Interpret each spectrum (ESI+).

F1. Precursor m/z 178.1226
m/z 178.123 (52.2%) [C11H16NO+ precursor], 162.091 (4.5%) [C10H12NO+ loss of CH4], 134.155 (3.4%), 134.096 (100.0%) [C9H12N+ loss of C2H4O], 119.073 (18.8%) [C8H9N+•], 118.065 (31.4%) [C8H8N+ loss of C3H8O], 115.054 (3.6%), 45.033 (13.5%) [C2H5O+]
Call: C11H16NO+; most likely C11H15NO as [M+H]+. No structure assigned. Estimated probability 0.92. It comes off at 0.6 min.

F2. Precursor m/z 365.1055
m/z 203.105 (3.6%), 203.053 (100.0%) [C6H12NaO6+], 202.098 (3.2%), 185.028 (21.2%) [C4H9O8+], 158.065 (5.7%), 141.005 (17.1%), 116.890 (4.2%), 113.022 (22.3%), 93.125 (7.2%)
Call: The ion is C12H22NaO11+. Estimated probability 0.94. It comes off at 0.5 min.

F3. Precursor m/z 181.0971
m/z 120.077 (5.2%), 102.940 (4.5%), 94.064 (7.1%) [C6H8N+ loss of C3H5NO2], 92.048 (11.4%) [C6H6N+ loss of C3H7NO2], 82.065 (4.6%) [C5H8N+ loss of C4H5NO2], 81.059 (4.4%), 77.038 (7.3%) [C6H5+], 67.054 (19.9%) [C5H7+], 65.038 (100.0%) [C5H5+], 55.054 (4.6%) [C4H7+], 53.037 (4.8%) [C4H5+], 45.033 (20.7%) [C2H5O+], 44.049 (7.4%) [C2H6N+], 41.038 (4.5%) [C3H5+]
Call: The ion is C9H13N2O2+. Estimated probability 1.00. It comes off at 0.6 min.

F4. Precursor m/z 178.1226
m/z 134.096 (3.8%), 119.072 (6.0%), 118.119 (4.2%), 118.065 (100.0%) [C8H8N+ loss of C3H8O], 93.057 (4.3%), 91.054 (13.1%) [C7H7+ loss of C4H9NO], 45.033 (20.1%) [C2H5O+]
Call: The ion is C11H16NO+. Estimated probability 0.98. It comes off at 0.6 min.

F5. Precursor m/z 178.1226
m/z 162.089 (4.1%), 144.080 (5.3%) [C10H10N+ loss of CH6O], 119.072 (5.9%), 118.119 (3.8%), 118.065 (100.0%) [C8H8N+ loss of C3H8O], 118.039 (3.0%), 93.057 (10.9%) [C6H7N+•], 79.042 (4.3%), 45.033 (19.3%) [C2H5O+]
Call: The ion is C11H16NO+. Estimated probability 0.98. It comes off at 0.5 min.

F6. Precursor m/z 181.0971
m/z 109.077 (13.4%), 105.044 (13.0%) [C6H5N2+ loss of C3H8O2], 102.033 (10.3%) [C7H4N+ loss of C2H9NO2], 98.896 (10.7%), 81.055 (6.4%), 80.051 (16.1%), 77.040 (14.6%) [C6H5+], 67.055 (11.3%) [C5H7+], 66.043 (19.0%), 65.038 (100.0%) [C5H5+], 64.986 (10.5%), 53.038 (16.5%) [C4H5+], 45.033 (10.9%) [C2H5O+], 43.017 (10.2%) [C2H3O+]
Call: The ion is C9H13N2O2+. Estimated probability 1.00. It comes off at 0.7 min.

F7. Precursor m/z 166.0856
m/z 103.054 (90.4%) [C8H7+ loss of CH5NO2], 93.071 (7.7%) [C7H9+ loss of C2H3NO2], 91.054 (37.0%) [C7H7+ loss of C2H5NO2], 77.038 (100.0%) [C6H5+ loss of C3H7NO2], 67.042 (4.8%), 64.977 (4.7%), 51.023 (8.8%) [C4H3+]
Call: The ion is C9H12NO2+. Estimated probability 0.92. It comes off at 0.6 min.

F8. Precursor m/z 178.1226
m/z 162.088 (4.8%), 144.078 (4.3%), 134.993 (3.4%), 118.064 (100.0%) [C8H8N+ loss of C3H8O], 117.058 (8.8%), 91.054 (14.6%) [C7H7+ loss of C4H9NO], 82.065 (5.4%) [C5H8N+ loss of C6H8O], 65.038 (6.7%) [C5H5+], 56.965 (8.7%), 45.033 (12.4%) [C2H5O+], 41.988 (5.7%)
Call: The ion is C11H16NO+. Estimated probability 0.98. It comes off at 0.7 min.

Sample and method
Species: Thapsia garganica
Preparation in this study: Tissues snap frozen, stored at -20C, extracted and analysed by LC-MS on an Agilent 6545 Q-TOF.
Title: Thapsia Chemical Defense
Tags: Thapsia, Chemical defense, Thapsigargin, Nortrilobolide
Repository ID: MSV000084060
